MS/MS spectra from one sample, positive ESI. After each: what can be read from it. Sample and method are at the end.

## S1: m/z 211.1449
84.082=1
85.041=7 [C3H5N2O+]
86.061=1
86.097=36 [C5H12N+]
96.082=3 [C6H10N+]
98.061=9 [C5H8NO+]
103.024=1
113.035=1
113.108=8 [C6H13N2+]
114.092=3 [C6H12NO+]
124.076=1
127.087=1
137.072=2 [C7H9N2O+]
138.128=5 [C9H16N+]
141.103=35 [C7H13N2O+]
154.074=1
155.155=3 [C9H19N2+]
163.124=1
165.103=2 [C9H13N2O+]
166.123=1
167.082=1
169.098=4 [C8H13N2O2+]
183.114=1
183.150=13 [C10H19N2O+]
193.098=4
193.135=1
194.119=1
211.145=100 [precursor]
ID: C11H19N2O2+; most likely C11H18N2O2 as [M+H]+. No structure assigned. Class: Carboxylic acids and derivatives. Observed at 1.6 min.
Possible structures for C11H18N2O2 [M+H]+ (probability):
- Cyclo(proline-leucine), CC(C)CC1NC(=O)C2CCCN2C1=O 22%
- something else 78%

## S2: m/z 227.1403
84.082=15 [C5H10N+]
85.066=2
90.978=7
98.061=1
102.092=2
112.077=2
125.072=26 [C6H9N2O+]
153.066=2
154.074=3
165.089=3
168.081=3
181.134=8 [C10H17N2O+]
209.129=100 [C11H17N2O2+]
227.140=37 [precursor]
ID: C11H19N2O3+; most likely C11H18N2O3 as [M+H]+. No structure assigned. Observed at 1.7 min.

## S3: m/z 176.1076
95.050=1
106.066=1
113.060=1
118.066=1
125.003=1
130.066=30 [C9H8N+]
134.072=2
148.076=4 [C9H10NO+]
158.061=20
159.066=1
176.108=100 [precursor]
ID: The ion is C11H14NO+. Observed at 1.4 min.

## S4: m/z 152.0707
79.019=4
80.051=1
81.035=1
82.066=27 [C5H8N+]
83.050=43 [C5H7O+]
88.005=3
88.024=7
96.082=1
97.011=1
97.029=2
106.066=2
107.050=15 [C7H7O+]
110.061=100 [C6H8NO+]
124.076=8 [C7H10NO+]
125.060=2
129.021=2
134.061=8 [C8H8NO+]
134.097=3
152.071=82 [precursor]
ID: The ion is C8H10NO2+. Observed at 1.3 min.

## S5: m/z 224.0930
89.061=14 [C4H9O2+]
101.024=7 [C4H5O3+]
105.071=5 [C8H9+]
107.071=12
113.964=8
122.061=3 [C7H8NO+]
134.061=3 [C8H8NO+]
135.068=3 [C8H9NO+•]
138.056=22 [C7H8NO2+]
141.959=7
145.050=22 [C6H9O4+]
150.092=4 [C9H12NO+]
155.975=7
159.970=8
160.076=4 [C10H10NO+]
162.056=3 [C9H8NO2+]
163.063=31 [C9H9NO2+•]
164.071=24 [C9H10NO2+]
164.108=4
165.111=8
176.071=4 [C10H10NO2+]
177.956=5
178.087=14 [C10H12NO2+]
188.071=9 [C11H10NO2+]
189.076=6
200.973=8
206.082=20 [C11H12NO3+]
224.092=100 [precursor]
ID: The ion is C11H14NO4+. Observed at 1.6 min.

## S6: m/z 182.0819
82.030=16 [C4H4NO+]
82.066=2 [C5H8N+]
83.014=3 [C4H3O2+]
83.050=3 [C5H7O+]
84.082=2 [C5H10N+]
94.066=2 [C6H8N+]
95.086=2 [C7H11+]
96.045=4 [C5H6NO+]
100.040=3 [C4H6NO2+]
100.077=26 [C5H10NO+]
101.060=20 [C5H9O2+]
108.045=4 [C6H6NO+]
108.082=2 [C7H10N+]
112.076=5 [C6H10NO+]
112.967=4
113.035=3
118.066=3 [C8H8N+]
122.061=10 [C7H8NO+]
136.076=18 [C8H10NO+]
137.060=2 [C8H9O2+]
138.092=12 [C8H12NO+]
140.072=8 [C7H10NO2+]
150.055=3 [C8H8NO2+]
154.087=10 [C8H12NO2+]
164.016=2
164.071=25 [C9H10NO2+]
164.107=15
182.082=100 [precursor]
ID: The ion is C9H12NO3+. Observed at 1.7 min.
Possible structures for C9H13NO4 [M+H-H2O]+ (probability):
- O=CC=CC(=O)NCCCCC(=O)O (in silico) 12%
- 5-(2-hydroxy-5-oxo-2H-pyrrol-1-yl)pentanoic acid, O=C(O)CCCCN1C(=O)C=CC1O 3%
- something else 85%

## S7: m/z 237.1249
80.050=1
82.066=63 [C5H8N+]
84.082=2
90.977=1
100.077=30 [C5H10NO+]
110.061=3
127.087=5 [C6H11N2O+]
128.071=3
150.056=2
151.082=1
163.123=2
181.134=1
191.119=14 [C11H15N2O+]
196.117=3
205.082=3
209.129=100 [C11H17N2O2+]
213.923=1
219.113=1
237.124=37 [precursor]
ID: The ion is C12H17N2O3+. Observed at 1.8 min.

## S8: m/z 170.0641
82.066=1
87.027=1 [C4H7S+]
93.071=2 [C7H9+]
96.081=1
99.027=11 [C5H7S+]
106.066=2 [C7H8N+]
107.074=7 [C7H9N+•]
110.061=1
110.097=1
111.081=10 [C7H11O+]
124.022=1
124.076=3 [C7H10NO+]
126.055=1
139.046=17 [C7H9NS+•]
140.053=19 [C7H10NS+]
142.087=1
146.982=1
152.017=3
152.053=19 [C8H10NS+]
170.064=100 [precursor]
ID: The ion is C8H12NOS+. Observed at 1.7 min.

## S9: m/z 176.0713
95.050=2
113.060=1
116.003=1
116.071=2
118.066=2
125.003=1
130.066=58 [C9H8N+]
134.013=1
134.072=4
134.082=1
148.076=8 [C9H10NO+]
158.061=40 [C10H8NO+]
159.066=1
176.071=100 [precursor]
ID: C10H10NO2+; most likely C10H9NO2 as [M+H]+. No structure assigned. Observed at 1.4 min.

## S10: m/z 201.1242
86.097=100 [C5H12N+]
87.056=10 [C3H7N2O+]
95.050=3
108.045=3
113.965=4
114.092=12 [C6H12NO+]
126.092=4
128.108=34 [C7H14NO+]
131.975=14
137.006=6
138.092=5 [C8H12NO+]
141.056=5 [C7H9O3+]
141.103=4
142.066=6
151.074=4
153.103=21 [C8H13N2O+]
155.118=10 [C8H15N2O+]
155.976=9
156.103=10 [C8H14NO2+]
159.092=27
159.970=8
160.075=11
173.129=73 [C8H17N2O2+]
177.957=4
177.980=7
183.093=6
183.114=29 [C9H15N2O2+]
201.124=76 [precursor]
ID: C9H17N2O3+; most likely C9H16N2O3 as [M+H]+. No structure assigned. Class: Carboxylic acids and derivatives. Observed at 1.4 min.
Possible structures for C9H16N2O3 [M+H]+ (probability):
- CC(C)CC1N=C(O)C(CO)N=C1O 30%
- Cyclo-(Ile-Ser), CCC(C)C1NC(=O)C(CO)NC1=O 26%
- something else 44%

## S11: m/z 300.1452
97.029=6 [C5H5O2+]
113.061=1
124.076=60 [C7H10NO+]
127.039=3 [C6H7O3+]
130.066=1
175.029=1
181.028=1
205.039=1
268.119=22 [C13H18NO5+]
282.133=1
300.145=100 [precursor]
ID: C14H22NO6+; most likely C14H21NO6 as [M+H]+. No structure assigned. Observed at 1.5 min.

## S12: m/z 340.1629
97.029=4 [C5H5O2+]
111.045=1
113.060=1
164.094=88 [C7H10N5+]
245.082=5
263.092=3
271.097=1
273.077=2
286.131=1
289.108=3
290.125=5 [C13H16N5O3+]
299.092=3
304.142=5 [C14H18N5O3+]
308.136=40 [C13H18N5O4+]
317.103=5
322.153=9 [C14H20N5O4+]
340.163=100 [precursor]
ID: C14H22N5O5+; most likely C14H21N5O5 as [M+H]+. No structure assigned. Observed at 1.5 min.

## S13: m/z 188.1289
76.077=13 [C3H10NO+]
85.066=17 [C5H9O+]
95.050=12 [C6H7O+]
111.081=2
113.060=100 [C6H9O2+]
124.076=2
125.097=1
139.051=1
142.034=1
153.092=1
170.118=3
171.102=3
188.129=5 [precursor]
ID: The ion is C9H18NO3+. Observed at 1.6 min.

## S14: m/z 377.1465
175.088=1
228.090=3
229.098=19 [C13H13N2O2+]
239.083=3
257.093=4
260.080=2
273.112=3
274.120=5 [C14H16N3O3+]
282.089=7 [C15H12N3O3+]
299.092=5
300.099=11 [C15H14N3O4+]
334.141=7 [C16H20N3O5+]
347.903=1
360.120=100 [C17H18N3O6+]
377.144=6 [precursor]
ID: The ion is C17H21N4O6+. Class: Indoles and derivatives. Observed at 1.7 min.

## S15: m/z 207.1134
86.061=17 [C4H8NO+]
96.045=4 [C5H6NO+]
98.061=3 [C5H8NO+]
101.035=2 [C3H5N2O2+]
107.050=3 [C7H7O+]
122.061=30 [C7H8NO+]
130.065=16 [C9H8N+]
132.045=17 [C8H6NO+]
132.081=2 [C9H10N+]
136.075=4 [C8H10NO+]
137.046=2
140.072=2 [C7H10NO2+]
146.060=5 [C9H8NO+]
147.092=2 [C9H11N2+]
148.076=5 [C9H10NO+]
151.050=2
158.061=9 [C10H8NO+]
160.076=31 [C10H10NO+]
161.071=9 [C9H9N2O+]
161.107=3 [C10H13N2+]
162.055=2
165.066=4 [C8H9N2O2+]
171.092=6 [C11H11N2+]
179.118=6 [C10H15N2O+]
189.066=3
189.103=11 [C11H13N2O+]
190.110=3
207.113=100 [precursor]
ID: C11H15N2O2+; most likely C11H14N2O2 as [M+H]+. No structure assigned. Observed at 1.3 min.

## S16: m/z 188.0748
93.071=1
99.027=2
107.074=2
111.081=11 [C7H11O+]
128.107=1
129.111=1
139.045=3
140.053=10 [C7H10NS+]
146.138=1
152.053=4 [C8H10NS+]
170.064=100 [C8H12NOS+]
188.074=14 [precursor]
ID: The ion is C8H14NO2S+. Class: Azoles. Observed at 1.7 min.

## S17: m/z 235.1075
80.046=2
85.029=2
87.045=3
91.055=3
103.040=2
107.050=77 [C7H7O+]
110.072=6
112.076=2
114.900=2
119.050=2
121.066=2
129.067=30 [C5H9N2O2+]
136.076=100 [C8H10NO+]
147.045=4
152.948=3
162.092=8 [C10H12NO+]
170.959=5
189.007=2
190.048=2
190.087=5 [C11H12NO2+]
207.113=22 [C11H15N2O2+]
218.074=3
235.109=32 [precursor]
ID: The ion is C12H15N2O3+. Class: Carboxylic acids and derivatives. Observed at 1.4 min.

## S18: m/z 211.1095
84.082=2
85.041=20 [C3H5N2O+]
86.097=46 [C5H12N+]
96.082=9 [C6H10N+]
98.061=11 [C5H8NO+]
98.097=1
113.035=3
113.108=22 [C6H13N2+]
114.092=4
124.077=3
127.087=1
138.128=8
141.103=100 [C7H13N2O+]
154.074=1
155.118=1
155.155=5
165.103=5 [C9H13N2O+]
166.124=1
169.098=12 [C8H13N2O2+]
183.114=1
183.150=15
193.099=2
194.118=2
211.109=22 [precursor]
ID: The ion is C10H15N2O3+. Class: Carboxylic acids and derivatives. Observed at 1.5 min.

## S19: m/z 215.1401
84.045=2
85.041=2
85.077=1
86.061=2
86.097=25 [C5H12N+]
101.072=3
112.076=1
112.113=1
113.072=6 [C5H9N2O+]
113.108=3
114.092=5 [C6H12NO+]
126.129=6 [C8H16N+]
139.073=2
141.067=2
141.103=49 [C7H13N2O+]
141.139=19 [C8H17N2+]
142.123=2
143.119=2
151.074=1
152.108=3
153.103=4
153.139=1
169.134=100 [C9H17N2O+]
171.113=2
187.145=8 [C9H19N2O2+]
197.129=45 [C10H17N2O2+]
205.039=1
215.140=35 [precursor]
ID: C10H19N2O3+; most likely C10H18N2O3 as [M+H]+. No structure assigned. Observed at 1.5 min.
Possible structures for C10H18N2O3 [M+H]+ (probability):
- CC(C)CC1NC(=O)C(C(C)O)NC1=O 23%
- 3-butan-2-yl-6-(1-hydroxyethyl)piperazine-2,5-dione, CCC(C)C1NC(=O)C(C(C)O)NC1=O (in silico) 10%
- CC(C)CC1NC(C(C)C(=O)O)NC1=O 3%
- something else 64%

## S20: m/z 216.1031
81.034=2
130.066=16 [C9H8N+]
142.070=1
142.107=1
158.061=100 [C10H8NO+]
159.068=2
170.138=2
198.092=2
198.133=2
216.103=35 [precursor]
ID: C13H14NO2+; most likely C13H13NO2 as [M+H]+. No structure assigned. Observed at 1.6 min.

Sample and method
Organisms in the study include: Epicoccum, Bacillus
Instrument: Q Exactive
Preparation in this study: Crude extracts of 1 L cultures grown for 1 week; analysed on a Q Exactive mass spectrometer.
Time: 1 week
Setting: light
Material: crude extract of culture
Dataset: Florida Citrus Strains crude extracts - 02212020
Tags: citrus
